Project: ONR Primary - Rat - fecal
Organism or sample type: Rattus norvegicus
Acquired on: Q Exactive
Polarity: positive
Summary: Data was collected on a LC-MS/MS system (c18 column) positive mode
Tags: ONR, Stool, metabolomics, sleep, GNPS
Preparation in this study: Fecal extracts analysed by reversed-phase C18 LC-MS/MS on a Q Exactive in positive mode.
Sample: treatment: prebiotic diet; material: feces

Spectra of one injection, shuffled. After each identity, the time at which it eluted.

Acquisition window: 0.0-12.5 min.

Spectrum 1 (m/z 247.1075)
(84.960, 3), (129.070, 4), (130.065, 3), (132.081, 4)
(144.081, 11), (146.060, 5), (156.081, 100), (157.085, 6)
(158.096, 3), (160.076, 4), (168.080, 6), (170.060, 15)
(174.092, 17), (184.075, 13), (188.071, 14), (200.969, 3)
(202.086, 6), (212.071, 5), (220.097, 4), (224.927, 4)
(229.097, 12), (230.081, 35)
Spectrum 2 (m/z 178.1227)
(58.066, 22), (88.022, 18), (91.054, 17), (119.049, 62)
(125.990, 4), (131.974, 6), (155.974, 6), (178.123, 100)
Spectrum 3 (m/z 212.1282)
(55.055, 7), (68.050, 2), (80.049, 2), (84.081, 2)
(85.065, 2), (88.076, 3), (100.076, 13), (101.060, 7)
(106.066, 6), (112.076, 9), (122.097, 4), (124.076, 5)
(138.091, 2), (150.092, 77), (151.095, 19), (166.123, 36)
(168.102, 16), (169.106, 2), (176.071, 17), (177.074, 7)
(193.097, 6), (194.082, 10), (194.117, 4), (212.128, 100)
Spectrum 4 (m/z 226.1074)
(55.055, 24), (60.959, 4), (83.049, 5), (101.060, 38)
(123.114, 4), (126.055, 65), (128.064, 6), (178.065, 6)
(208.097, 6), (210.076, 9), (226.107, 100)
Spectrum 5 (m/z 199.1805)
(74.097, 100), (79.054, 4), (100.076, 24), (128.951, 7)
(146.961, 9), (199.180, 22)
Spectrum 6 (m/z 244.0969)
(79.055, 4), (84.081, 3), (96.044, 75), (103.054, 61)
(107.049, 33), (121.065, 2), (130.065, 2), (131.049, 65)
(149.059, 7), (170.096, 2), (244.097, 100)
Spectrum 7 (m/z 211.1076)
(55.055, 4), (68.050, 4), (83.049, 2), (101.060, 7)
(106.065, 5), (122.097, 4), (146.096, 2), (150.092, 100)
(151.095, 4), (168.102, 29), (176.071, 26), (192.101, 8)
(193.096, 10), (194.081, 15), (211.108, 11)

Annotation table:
1 (247.1075): Likely formula C13H14N2O3 ([M+H]+, ion C13H15N2O3+). Estimated probability 0.94. Retention 85 s.
Ranked candidates for C13H14N2O3 [M+H]+: O=C(O)C1Cc2c([nH]c3ccccc23)C(CO)N1: 43% | 2-amino-5-(1H-indol-3-yl)-4-oxopentanoic acid, NC(CC(=O)Cc1c[nH]c2ccccc12)C(=O)O: 4% | other: 53%
2 (178.1227): Composition C11H16NO+; not identified further. Retention 116 s.
Ranked candidates for C11H16NO [M]+: trimethyl(phenacyl)azanium, C[N+](C)(C)CC(=O)c1ccccc1: 23% | (3-formylphenyl)methyl-trimethylazanium, C[N+](C)(C)Cc1cccc(C=O)c1: 18% | (2-formylphenyl)methyl-trimethylazanium, C[N+](C)(C)Cc1ccccc1C=O: 17% | (4-formylphenyl)methyl-trimethylazanium, C[N+](C)(C)Cc1ccc(C=O)cc1: 4% | other: 38%
3 (212.1282): Peaks explained: 166.123 C10H16NO+, 150.092 C9H12NO+. Likely formula C11H17NO3 ([M+H]+, ion C11H18NO3+). Estimated probability 0.75. Retention 119 s.
4 (226.1074): Fragments: 210.076 C10H12NO4+, 208.097 C11H14NO3+, 126.055 C6H8NO2+, 101.060 C5H9O2+, 83.049 C5H7O+, 55.055 C4H7+. Ion formula probably C11H16NO4+. Estimated probability 0.63. Retention 85 s.
Ranked candidates for C11H15NO4 [M+H]+: 5-(3-hydroxy-2-methyl-4-oxo-1-pyridinyl)pentanoic acid, Cc1c(O)c(=O)ccn1CCCCC(=O)O: 35% | other: 65%
5 (199.1805): Likely formula C11H22N2O ([M+H]+, ion C11H23N2O+). Estimated probability 0.98. Retention 120 s.
Ranked candidates for C11H22N2O [M+H]+: 3-cyclohexyl-1,1-diethylurea, CCN(CC)C(=O)NC1CCCCC1: 18% | other: 82%
6 (244.0969): Composition C14H14NO3+; not identified further. Class: Phenylpropanoic acids. Retention 130 s.
Ranked candidates for C14H14NO3 [M]+: 2-(3-hydroxypyridin-1-ium-1-yl)-3-phenylpropanoate, O=C(O)C(Cc1ccccc1)[n+]1cccc(O)c1: 30% | other: 70%
7 (211.1076): Likely formula C10H14N2O3 ([M+H]+, ion C10H15N2O3+). Retention 116 s.
Ranked candidates for C10H14N2O3 [M+H]+: NC(=O)c1ccn(CCCCC(=O)O)c1 (in silico): 10% | other: 90%
